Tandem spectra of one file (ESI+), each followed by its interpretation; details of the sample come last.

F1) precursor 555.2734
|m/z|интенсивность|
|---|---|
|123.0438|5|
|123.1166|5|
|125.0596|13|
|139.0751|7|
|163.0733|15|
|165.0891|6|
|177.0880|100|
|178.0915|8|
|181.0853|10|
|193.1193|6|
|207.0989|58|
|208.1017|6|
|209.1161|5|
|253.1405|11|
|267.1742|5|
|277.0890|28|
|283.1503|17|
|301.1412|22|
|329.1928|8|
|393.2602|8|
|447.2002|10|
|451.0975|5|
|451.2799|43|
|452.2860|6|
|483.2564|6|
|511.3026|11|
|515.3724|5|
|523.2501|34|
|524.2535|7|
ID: No annotation. RT 5.3 min.

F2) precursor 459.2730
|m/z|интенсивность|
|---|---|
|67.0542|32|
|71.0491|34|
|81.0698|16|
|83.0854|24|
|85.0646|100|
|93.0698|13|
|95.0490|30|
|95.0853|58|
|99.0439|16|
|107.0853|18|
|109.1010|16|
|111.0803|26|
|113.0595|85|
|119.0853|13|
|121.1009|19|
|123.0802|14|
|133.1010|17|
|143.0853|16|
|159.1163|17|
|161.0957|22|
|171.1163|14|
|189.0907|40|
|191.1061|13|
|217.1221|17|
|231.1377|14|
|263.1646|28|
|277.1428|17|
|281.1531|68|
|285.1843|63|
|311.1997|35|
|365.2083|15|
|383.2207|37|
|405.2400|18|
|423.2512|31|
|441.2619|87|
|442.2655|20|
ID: Composition C27H39O6+; not identified further. Estimated probability 0.98. RT 5.3 min.
Fragment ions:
  67.0542: C5H7+
  71.0491: C4H7O+
  81.0698: C6H9+
  83.0854: C6H11+
  85.0646: C5H9O+
  93.0698: C7H9+
  95.0490: C6H7O+
  95.0853: C7H11+
  99.0439: C5H7O2+
  107.0853: C8H11+
  109.1010: C8H13+
  111.0803: C7H11O+
  113.0595: C6H9O2+
  119.0853: C9H11+
  121.1009: C9H13+
  123.0802: C8H11O+
  133.1010: C10H13+
  143.0853: C11H11+
  159.1163: C12H15+
  161.0957: C11H13O+
  171.1163: C13H15+
  189.0907: C12H13O2+
  191.1061: C12H15O2+
  217.1221: C14H17O2+
  231.1377: C15H19O2+
  263.1646: C16H23O3+
  277.1428: C16H21O4+
  281.1531: C19H21O2+
  285.1843: C19H25O2+
  311.1997: C21H27O2+
  383.2207: C24H31O4+ (loss of C3H8O2)
  423.2512: C27H35O4+ (loss of 2 H2O)
  441.2619: C27H37O5+ (loss of H2O)

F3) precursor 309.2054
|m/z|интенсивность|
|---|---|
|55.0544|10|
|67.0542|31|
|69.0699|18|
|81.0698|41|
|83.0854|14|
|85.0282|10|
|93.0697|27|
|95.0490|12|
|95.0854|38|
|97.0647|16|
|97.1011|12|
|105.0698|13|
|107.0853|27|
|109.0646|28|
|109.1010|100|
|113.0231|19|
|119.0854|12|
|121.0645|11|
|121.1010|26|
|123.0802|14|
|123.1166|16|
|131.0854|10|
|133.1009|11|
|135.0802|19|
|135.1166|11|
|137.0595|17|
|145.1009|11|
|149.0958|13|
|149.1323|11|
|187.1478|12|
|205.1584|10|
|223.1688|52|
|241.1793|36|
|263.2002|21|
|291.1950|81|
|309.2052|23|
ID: Composition C18H29O4+; not identified further. Estimated probability 1.00. RT 5.3 min.
Fragment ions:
  55.0544: C4H7+
  67.0542: C5H7+
  69.0699: C5H9+
  81.0698: C6H9+
  83.0854: C6H11+
  85.0282: C4H5O2+
  93.0697: C7H9+
  95.0490: C6H7O+
  95.0854: C7H11+
  97.0647: C6H9O+
  97.1011: C7H13+
  105.0698: C8H9+
  107.0853: C8H11+
  109.0646: C7H9O+
  109.1010: C8H13+
  113.0231: C5H5O3+
  119.0854: C9H11+
  121.0645: C8H9O+
  121.1010: C9H13+
  123.0802: C8H11O+
  123.1166: C9H15+
  131.0854: C10H11+
  133.1009: C10H13+
  135.0802: C9H11O+
  135.1166: C10H15+
  137.0595: C8H9O2+
  145.1009: C11H13+
  149.0958: C10H13O+
  149.1323: C11H17+
  187.1478: C14H19+
  205.1584: C14H21O+
  223.1688: C14H23O2+ (loss of C4H6O2)
  241.1793: C14H25O3+ (loss of C4H4O)
  263.2002: C17H27O2+ (loss of CH2O2)
  291.1950: C18H27O3+ (loss of H2O)
  309.2052: C18H29O4+ (precursor)

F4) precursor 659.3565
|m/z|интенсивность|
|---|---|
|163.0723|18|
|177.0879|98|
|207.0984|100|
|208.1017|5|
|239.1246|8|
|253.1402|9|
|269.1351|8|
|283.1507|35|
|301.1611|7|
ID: Not annotated. RT 5.3 min.

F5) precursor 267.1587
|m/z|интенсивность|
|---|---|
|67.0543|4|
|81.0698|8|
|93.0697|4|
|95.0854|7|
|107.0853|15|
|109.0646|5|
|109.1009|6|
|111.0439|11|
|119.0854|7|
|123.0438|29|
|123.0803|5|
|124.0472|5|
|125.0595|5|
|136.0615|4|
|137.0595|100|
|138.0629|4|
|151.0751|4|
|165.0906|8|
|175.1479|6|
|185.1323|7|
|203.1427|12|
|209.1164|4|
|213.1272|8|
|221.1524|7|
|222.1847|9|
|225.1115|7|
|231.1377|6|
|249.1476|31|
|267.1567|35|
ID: Composition C15H23O4+; not identified further. Estimated probability 1.00. RT 5.3 min.
Fragment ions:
  67.0543: C5H7+
  81.0698: C6H9+
  93.0697: C7H9+
  95.0854: C7H11+
  107.0853: C8H11+
  109.0646: C7H9O+
  109.1009: C8H13+
  111.0439: C6H7O2+
  119.0854: C9H11+
  123.0438: C7H7O2+
  123.0803: C8H11O+
  125.0595: C7H9O2+
  137.0595: C8H9O2+
  151.0751: C9H11O2+
  165.0906: C10H13O2+
  175.1479: C13H19+ (loss of C2H4O4)
  185.1323: C14H17+ (loss of CH6O4)
  203.1427: C14H19O+ (loss of CH2O2 + H2O)
  209.1164: C12H17O3+ (loss of C3H6O)
  213.1272: C15H17O+ (loss of 3 H2O)
  221.1524: C14H21O2+ (loss of CH2O2)
  225.1115: C12H17O4+ (loss of C3H6)
  231.1377: C15H19O2+ (loss of 2 H2O)
  249.1476: C15H21O3+ (loss of H2O)
  267.1567: C15H23O4+ (precursor)

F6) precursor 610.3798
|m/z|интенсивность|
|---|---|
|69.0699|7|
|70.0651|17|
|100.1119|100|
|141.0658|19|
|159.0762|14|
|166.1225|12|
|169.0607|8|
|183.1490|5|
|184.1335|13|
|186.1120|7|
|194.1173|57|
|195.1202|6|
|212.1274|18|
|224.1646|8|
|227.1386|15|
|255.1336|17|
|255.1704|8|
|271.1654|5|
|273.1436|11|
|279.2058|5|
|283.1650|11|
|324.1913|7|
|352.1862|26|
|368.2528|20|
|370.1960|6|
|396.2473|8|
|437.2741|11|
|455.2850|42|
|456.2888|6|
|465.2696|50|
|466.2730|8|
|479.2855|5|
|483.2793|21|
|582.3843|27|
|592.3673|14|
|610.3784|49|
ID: Ion C30H52N5O8+, likely [M+H]+ of C30H51N5O8; structure open. Estimated probability 0.95. RT 5.3 min.
Fragment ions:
  69.0699: C5H9+
  70.0651: C4H8N+
  100.1119: C6H14N+
  141.0658: C6H9N2O2+
  159.0762: C6H11N2O3+
  166.1225: C10H16NO+
  169.0607: C7H9N2O3+
  183.1490: C10H19N2O+
  184.1335: C10H18NO2+
  186.1120: C9H16NO3+
  194.1173: C11H16NO2+
  212.1274: C11H18NO3+
  224.1646: C13H22NO2+
  227.1386: C11H19N2O3+
  255.1336: C12H19N2O4+
  255.1704: C13H23N2O3+
  271.1654: C13H23N2O4+
  273.1436: C12H21N2O5+
  279.2058: C16H27N2O2+
  283.1650: C14H23N2O4+
  324.1913: C16H26N3O4+
  352.1862: C17H26N3O5+
  368.2528: C19H34N3O4+
  370.1960: C17H28N3O6+
  396.2473: C20H34N3O5+
  437.2741: C22H37N4O5+
  455.2850: C22H39N4O6+
  465.2696: C23H37N4O6+
  479.2855: C24H39N4O6+
  483.2793: C23H39N4O7+
  582.3843: C29H52N5O7+ (loss of CO)
  592.3673: C30H50N5O7+ (loss of H2O)
  610.3784: C30H52N5O8+ (precursor)

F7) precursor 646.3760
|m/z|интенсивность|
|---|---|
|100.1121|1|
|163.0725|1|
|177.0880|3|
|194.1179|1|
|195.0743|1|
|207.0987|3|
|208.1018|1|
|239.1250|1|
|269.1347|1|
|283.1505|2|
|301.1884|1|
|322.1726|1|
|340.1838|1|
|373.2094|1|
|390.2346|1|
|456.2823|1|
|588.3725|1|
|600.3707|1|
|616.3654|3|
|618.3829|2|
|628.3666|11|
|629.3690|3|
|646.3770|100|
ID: Ion C31H53N5NaO8+, likely [M+Na]+ of C31H53N5O8; structure open. Estimated probability 0.98. RT 5.3 min.
Fragment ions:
  100.1121: C6H14N+
  163.0725: C8H12NaO2+
  177.0880: C9H14NaO2+
  194.1179: C11H16NO2+
  195.0743: C7H12N2NaO3+
  207.0987: C10H16NaO3+
  239.1250: C11H20NaO4+
  301.1884: C16H26N2NaO2+
  340.1838: C14H27N3NaO5+
  373.2094: C19H30N2NaO4+
  600.3707: C30H51N5NaO6+ (loss of CH2O2)
  616.3654: C30H51N5NaO7+ (loss of CH2O)
  618.3829: C30H53N5NaO7+ (loss of CO)
  628.3666: C31H51N5NaO7+ (loss of H2O)
  646.3770: C31H53N5NaO8+ (precursor)

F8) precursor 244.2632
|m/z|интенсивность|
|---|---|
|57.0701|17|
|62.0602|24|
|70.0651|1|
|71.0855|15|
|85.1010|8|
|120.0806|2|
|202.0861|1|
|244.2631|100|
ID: Composition C15H34NO+; not identified further. Estimated probability 1.00. RT 5.3 min.
Fragment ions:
  57.0701: C4H9+
  62.0602: C2H8NO+
  70.0651: C4H8N+
  71.0855: C5H11+
  85.1010: C6H13+
  244.2631: C15H34NO+ (precursor)

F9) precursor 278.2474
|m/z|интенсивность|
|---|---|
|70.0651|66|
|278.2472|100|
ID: Ion C18H32NO+, likely [M+H]+ of C18H31NO; structure open. Estimated probability 0.74. RT 5.4 min.
Fragment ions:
  70.0651: C4H8N+
  278.2472: C18H32NO+ (precursor)

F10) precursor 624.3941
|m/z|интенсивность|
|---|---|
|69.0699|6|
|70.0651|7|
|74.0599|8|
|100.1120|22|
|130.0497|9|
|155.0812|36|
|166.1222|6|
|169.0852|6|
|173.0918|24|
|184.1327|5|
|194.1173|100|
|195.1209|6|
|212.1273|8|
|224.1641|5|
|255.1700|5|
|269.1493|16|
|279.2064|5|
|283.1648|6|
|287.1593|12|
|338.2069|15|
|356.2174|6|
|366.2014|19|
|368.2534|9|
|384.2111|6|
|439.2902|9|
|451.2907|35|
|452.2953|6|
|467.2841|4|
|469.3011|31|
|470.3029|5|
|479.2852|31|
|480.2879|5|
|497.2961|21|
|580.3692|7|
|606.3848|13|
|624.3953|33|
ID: Ion C31H54N5O8+, likely [M+H]+ of C31H53N5O8; structure open. Estimated probability 0.99. RT 5.4 min.
Fragment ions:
  69.0699: C5H9+
  70.0651: C4H8N+
  74.0599: C3H8NO+
  100.1120: C6H14N+
  130.0497: C5H8NO3+
  155.0812: C7H11N2O2+
  166.1222: C10H16NO+
  169.0852: C9H13O3+
  173.0918: C7H13N2O3+
  184.1327: C10H18NO2+
  194.1173: C11H16NO2+
  212.1273: C11H18NO3+
  224.1641: C13H22NO2+
  255.1700: C13H23N2O3+
  269.1493: C13H21N2O4+
  279.2064: C16H27N2O2+
  283.1648: C14H23N2O4+
  287.1593: C13H23N2O5+
  338.2069: C17H28N3O4+
  356.2174: C17H30N3O5+
  366.2014: C18H28N3O5+
  368.2534: C19H34N3O4+
  384.2111: C18H30N3O6+
  439.2902: C22H39N4O5+
  451.2907: C23H39N4O5+
  467.2841: C23H39N4O6+
  469.3011: C23H41N4O6+
  479.2852: C24H39N4O6+
  497.2961: C24H41N4O7+
  580.3692: C29H50N5O7+ (loss of C2H4O)
  606.3848: C31H52N5O7+ (loss of H2O)
  624.3953: C31H54N5O8+ (precursor)

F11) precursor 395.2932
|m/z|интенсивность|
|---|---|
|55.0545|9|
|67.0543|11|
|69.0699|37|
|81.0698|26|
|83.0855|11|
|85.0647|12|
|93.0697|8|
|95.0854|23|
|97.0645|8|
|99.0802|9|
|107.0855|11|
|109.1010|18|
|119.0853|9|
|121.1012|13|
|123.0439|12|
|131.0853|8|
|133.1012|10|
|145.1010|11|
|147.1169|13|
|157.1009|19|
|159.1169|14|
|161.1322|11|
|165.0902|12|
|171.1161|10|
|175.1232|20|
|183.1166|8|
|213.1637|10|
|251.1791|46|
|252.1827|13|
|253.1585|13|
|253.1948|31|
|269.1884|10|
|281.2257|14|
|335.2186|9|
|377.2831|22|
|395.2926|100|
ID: Composition C27H39O2+; not identified further. Estimated probability 1.00. RT 5.4 min.
Fragment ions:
  55.0545: C4H7+
  67.0543: C5H7+
  69.0699: C5H9+
  81.0698: C6H9+
  83.0855: C6H11+
  85.0647: C5H9O+
  93.0697: C7H9+
  95.0854: C7H11+
  97.0645: C6H9O+
  99.0802: C6H11O+
  107.0855: C8H11+
  109.1010: C8H13+
  119.0853: C9H11+
  121.1012: C9H13+
  123.0439: C7H7O2+
  131.0853: C10H11+
  133.1012: C10H13+
  145.1010: C11H13+
  147.1169: C11H15+
  157.1009: C12H13+
  159.1169: C12H15+
  161.1322: C12H17+
  165.0902: C10H13O2+
  171.1161: C13H15+
  183.1166: C14H15+
  213.1637: C16H21+
  251.1791: C19H23+
  253.1585: C18H21O+
  253.1948: C19H25+
  281.2257: C21H29+
  377.2831: C27H37O+ (loss of H2O)
  395.2926: C27H39O2+ (precursor)

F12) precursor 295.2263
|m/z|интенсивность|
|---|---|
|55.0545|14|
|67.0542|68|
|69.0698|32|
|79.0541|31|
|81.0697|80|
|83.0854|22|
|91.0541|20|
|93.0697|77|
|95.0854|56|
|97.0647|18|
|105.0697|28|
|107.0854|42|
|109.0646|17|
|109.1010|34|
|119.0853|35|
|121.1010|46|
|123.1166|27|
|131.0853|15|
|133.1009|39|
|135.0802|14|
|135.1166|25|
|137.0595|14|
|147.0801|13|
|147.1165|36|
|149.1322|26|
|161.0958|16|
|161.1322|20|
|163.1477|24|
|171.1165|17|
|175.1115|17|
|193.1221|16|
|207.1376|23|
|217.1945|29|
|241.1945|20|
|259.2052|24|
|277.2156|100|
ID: Composition C18H31O3+; not identified further. Estimated probability 1.00. RT 5.4 min.
Fragment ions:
  55.0545: C4H7+
  67.0542: C5H7+
  69.0698: C5H9+
  79.0541: C6H7+
  81.0697: C6H9+
  83.0854: C6H11+
  91.0541: C7H7+
  93.0697: C7H9+
  95.0854: C7H11+
  97.0647: C6H9O+
  105.0697: C8H9+
  107.0854: C8H11+
  109.0646: C7H9O+
  109.1010: C8H13+
  119.0853: C9H11+
  121.1010: C9H13+
  123.1166: C9H15+
  131.0853: C10H11+
  133.1009: C10H13+
  135.0802: C9H11O+
  135.1166: C10H15+
  137.0595: C8H9O2+
  147.0801: C10H11O+
  147.1165: C11H15+
  149.1322: C11H17+
  161.0958: C11H13O+
  161.1322: C12H17+
  163.1477: C12H19+
  193.1221: C12H17O2+
  207.1376: C13H19O2+ (loss of C5H12O)
  217.1945: C16H25+ (loss of C2H6O3)
  241.1945: C18H25+ (loss of 3 H2O)
  259.2052: C18H27O+ (loss of 2 H2O)
  277.2156: C18H29O2+ (loss of H2O)

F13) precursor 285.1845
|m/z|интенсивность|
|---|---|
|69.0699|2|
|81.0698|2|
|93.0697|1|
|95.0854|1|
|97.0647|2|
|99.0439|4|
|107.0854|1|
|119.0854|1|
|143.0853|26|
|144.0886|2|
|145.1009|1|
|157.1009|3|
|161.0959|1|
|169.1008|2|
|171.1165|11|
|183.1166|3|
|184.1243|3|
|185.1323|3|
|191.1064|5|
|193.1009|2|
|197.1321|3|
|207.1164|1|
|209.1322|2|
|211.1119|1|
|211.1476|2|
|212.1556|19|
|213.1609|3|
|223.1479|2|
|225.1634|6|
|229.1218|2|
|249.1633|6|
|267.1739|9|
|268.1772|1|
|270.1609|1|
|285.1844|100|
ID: Composition C19H25O2+; not identified further. Estimated probability 0.96. RT 5.4 min.
Fragment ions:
  69.0699: C5H9+
  81.0698: C6H9+
  93.0697: C7H9+
  95.0854: C7H11+
  97.0647: C6H9O+
  99.0439: C5H7O2+
  107.0854: C8H11+
  119.0854: C9H11+
  143.0853: C11H11+
  145.1009: C11H13+
  157.1009: C12H13+
  161.0959: C11H13O+
  169.1008: C13H13+
  171.1165: C13H15+
  183.1166: C14H15+
  185.1323: C14H17+
  191.1064: C12H15O2+ (loss of C7H10)
  197.1321: C15H17+ (loss of C4H8O2)
  207.1164: C16H15+ (loss of C3H10O2)
  209.1322: C16H17+ (loss of C3H8O2)
  211.1119: C15H15O+ (loss of C4H10O)
  211.1476: C16H19+ (loss of C3H6O2)
  212.1556: C16H20+•
  223.1479: C17H19+ (loss of C2H6O2)
  225.1634: C17H21+ (loss of C2H4O2)
  229.1218: C15H17O2+ (loss of C4H8)
  249.1633: C19H21+ (loss of 2 H2O)
  267.1739: C19H23O+ (loss of H2O)
  285.1844: C19H25O2+ (precursor)

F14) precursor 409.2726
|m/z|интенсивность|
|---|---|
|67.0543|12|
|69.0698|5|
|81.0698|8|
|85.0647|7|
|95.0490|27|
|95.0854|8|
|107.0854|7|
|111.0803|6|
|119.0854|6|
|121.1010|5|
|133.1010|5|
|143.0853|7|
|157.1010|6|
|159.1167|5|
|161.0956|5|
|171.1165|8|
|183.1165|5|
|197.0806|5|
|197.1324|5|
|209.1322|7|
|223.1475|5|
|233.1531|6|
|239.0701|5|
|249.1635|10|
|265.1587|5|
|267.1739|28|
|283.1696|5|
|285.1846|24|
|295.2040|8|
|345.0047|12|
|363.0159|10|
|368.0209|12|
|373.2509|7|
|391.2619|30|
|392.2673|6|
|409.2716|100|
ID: Composition C27H37O3+; not identified further. Estimated probability 0.96. RT 5.4 min.
Fragment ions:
  67.0543: C5H7+
  69.0698: C5H9+
  81.0698: C6H9+
  85.0647: C5H9O+
  95.0490: C6H7O+
  95.0854: C7H11+
  107.0854: C8H11+
  111.0803: C7H11O+
  119.0854: C9H11+
  121.1010: C9H13+
  133.1010: C10H13+
  143.0853: C11H11+
  157.1010: C12H13+
  159.1167: C12H15+
  161.0956: C11H13O+
  171.1165: C13H15+
  183.1165: C14H15+
  197.1324: C15H17+
  209.1322: C16H17+
  223.1475: C17H19+
  233.1531: C15H21O2+
  239.0701: C15H11O3+
  249.1635: C19H21+
  265.1587: C19H21O+
  267.1739: C19H23O+
  283.1696: C19H23O2+
  285.1846: C19H25O2+
  295.2040: C21H27O+
  373.2509: C27H33O+ (loss of 2 H2O)
  391.2619: C27H35O2+ (loss of H2O)
  409.2716: C27H37O3+ (precursor)

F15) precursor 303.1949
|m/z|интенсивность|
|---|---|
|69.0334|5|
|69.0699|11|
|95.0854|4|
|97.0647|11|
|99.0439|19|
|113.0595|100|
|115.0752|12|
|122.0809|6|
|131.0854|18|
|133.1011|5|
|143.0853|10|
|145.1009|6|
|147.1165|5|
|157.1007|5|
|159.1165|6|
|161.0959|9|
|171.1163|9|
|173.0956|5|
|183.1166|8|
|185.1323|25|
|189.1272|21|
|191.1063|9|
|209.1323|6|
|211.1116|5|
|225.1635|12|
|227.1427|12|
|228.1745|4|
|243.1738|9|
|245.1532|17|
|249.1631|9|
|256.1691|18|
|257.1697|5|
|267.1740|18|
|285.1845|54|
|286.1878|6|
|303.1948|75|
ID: Composition C19H27O3+; not identified further. Estimated probability 1.00. RT 5.4 min.
Fragment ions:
  69.0334: C4H5O+
  69.0699: C5H9+
  95.0854: C7H11+
  97.0647: C6H9O+
  99.0439: C5H7O2+
  113.0595: C6H9O2+
  115.0752: C6H11O2+
  131.0854: C10H11+
  133.1011: C10H13+
  143.0853: C11H11+
  145.1009: C11H13+
  147.1165: C11H15+
  157.1007: C12H13+
  159.1165: C12H15+
  161.0959: C11H13O+
  171.1163: C13H15+
  173.0956: C12H13O+
  183.1166: C14H15+
  185.1323: C14H17+
  189.1272: C13H17O+
  191.1063: C12H15O2+
  209.1323: C16H17+ (loss of C3H10O3)
  225.1635: C17H21+ (loss of C2H6O3)
  227.1427: C16H19O+ (loss of C3H8O2)
  243.1738: C17H23O+ (loss of C2H4O2)
  245.1532: C16H21O2+ (loss of C3H6O)
  249.1631: C19H21+ (loss of 3 H2O)
  267.1740: C19H23O+ (loss of 2 H2O)
  285.1845: C19H25O2+ (loss of H2O)
  303.1948: C19H27O3+ (precursor)

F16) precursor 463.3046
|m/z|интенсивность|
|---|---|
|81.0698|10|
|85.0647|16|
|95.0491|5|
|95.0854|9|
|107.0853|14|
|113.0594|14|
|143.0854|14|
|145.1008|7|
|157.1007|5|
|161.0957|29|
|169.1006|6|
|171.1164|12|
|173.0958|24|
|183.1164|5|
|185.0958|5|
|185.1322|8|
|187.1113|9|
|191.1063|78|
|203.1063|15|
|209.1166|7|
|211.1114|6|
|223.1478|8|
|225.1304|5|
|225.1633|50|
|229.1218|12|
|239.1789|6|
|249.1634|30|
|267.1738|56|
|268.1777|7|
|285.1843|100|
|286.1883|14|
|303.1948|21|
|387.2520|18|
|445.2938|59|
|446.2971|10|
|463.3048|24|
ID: Composition C27H43O6+; not identified further. Likely class: Steroids and steroid derivatives. Estimated probability 1.00. RT 5.4 min.
Fragment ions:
  81.0698: C6H9+
  85.0647: C5H9O+
  95.0491: C6H7O+
  95.0854: C7H11+
  107.0853: C8H11+
  113.0594: C6H9O2+
  143.0854: C11H11+
  145.1008: C11H13+
  157.1007: C12H13+
  161.0957: C11H13O+
  169.1006: C13H13+
  171.1164: C13H15+
  173.0958: C12H13O+
  183.1164: C14H15+
  185.0958: C13H13O+
  185.1322: C14H17+
  187.1113: C13H15O+
  191.1063: C12H15O2+
  203.1063: C13H15O2+
  209.1166: C12H17O3+
  211.1114: C15H15O+
  223.1478: C17H19+
  225.1633: C17H21+
  229.1218: C15H17O2+
  239.1789: C18H23+
  249.1634: C19H21+
  285.1843: C19H25O2+
  303.1948: C19H27O3+
  387.2520: C24H35O4+ (loss of C3H8O2)
  445.2938: C27H41O5+ (loss of H2O)
  463.3048: C27H43O6+ (precursor)

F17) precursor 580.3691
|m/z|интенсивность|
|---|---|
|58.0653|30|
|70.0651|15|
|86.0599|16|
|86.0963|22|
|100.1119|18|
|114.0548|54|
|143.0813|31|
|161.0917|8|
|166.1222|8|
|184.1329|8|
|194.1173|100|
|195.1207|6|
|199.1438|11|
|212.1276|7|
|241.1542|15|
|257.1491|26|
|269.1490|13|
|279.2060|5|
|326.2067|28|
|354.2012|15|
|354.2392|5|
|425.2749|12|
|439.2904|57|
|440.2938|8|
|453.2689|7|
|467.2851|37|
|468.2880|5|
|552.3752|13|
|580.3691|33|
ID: Composition C29H50N5O7+; not identified further. Estimated probability 1.00. RT 5.5 min.
Fragment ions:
  58.0653: C3H8N+
  70.0651: C4H8N+
  86.0599: C4H8NO+
  86.0963: C5H12N+
  100.1119: C6H14N+
  114.0548: C5H8NO2+
  143.0813: C6H11N2O2+
  161.0917: C6H13N2O3+
  166.1222: C10H16NO+
  184.1329: C10H18NO2+
  194.1173: C11H16NO2+
  199.1438: C10H19N2O2+
  212.1276: C11H18NO3+
  241.1542: C12H21N2O3+
  257.1491: C12H21N2O4+
  269.1490: C13H21N2O4+
  279.2060: C16H27N2O2+
  326.2067: C16H28N3O4+
  354.2012: C17H28N3O5+
  425.2749: C21H37N4O5+
  439.2904: C22H39N4O5+
  453.2689: C22H37N4O6+
  467.2851: C23H39N4O6+
  552.3752: C28H50N5O6+ (loss of CO)
  580.3691: C29H50N5O7+ (precursor)

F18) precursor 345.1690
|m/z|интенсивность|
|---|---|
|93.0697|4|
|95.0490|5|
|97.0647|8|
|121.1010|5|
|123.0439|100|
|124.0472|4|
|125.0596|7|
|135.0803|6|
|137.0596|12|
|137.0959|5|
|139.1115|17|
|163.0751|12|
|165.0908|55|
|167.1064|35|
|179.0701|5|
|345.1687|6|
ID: Composition C20H25O5+; not identified further. Estimated probability 1.00. RT 5.5 min.
Fragment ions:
  93.0697: C7H9+
  95.0490: C6H7O+
  97.0647: C6H9O+
  121.1010: C9H13+
  123.0439: C7H7O2+
  125.0596: C7H9O2+
  135.0803: C9H11O+
  137.0596: C8H9O2+
  137.0959: C9H13O+
  139.1115: C9H15O+
  163.0751: C10H11O2+
  165.0908: C10H13O2+
  167.1064: C10H15O2+
  179.0701: C10H11O3+
  345.1687: C20H25O5+ (precursor)

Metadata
Organism or sample type: Alternaria
Acquired on: Q Exactive
Sample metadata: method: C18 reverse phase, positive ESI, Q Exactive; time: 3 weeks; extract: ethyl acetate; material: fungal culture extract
Data set: Chemical and Genetic Fungal Diversity
Keywords: LCMS, ALTERNARIA
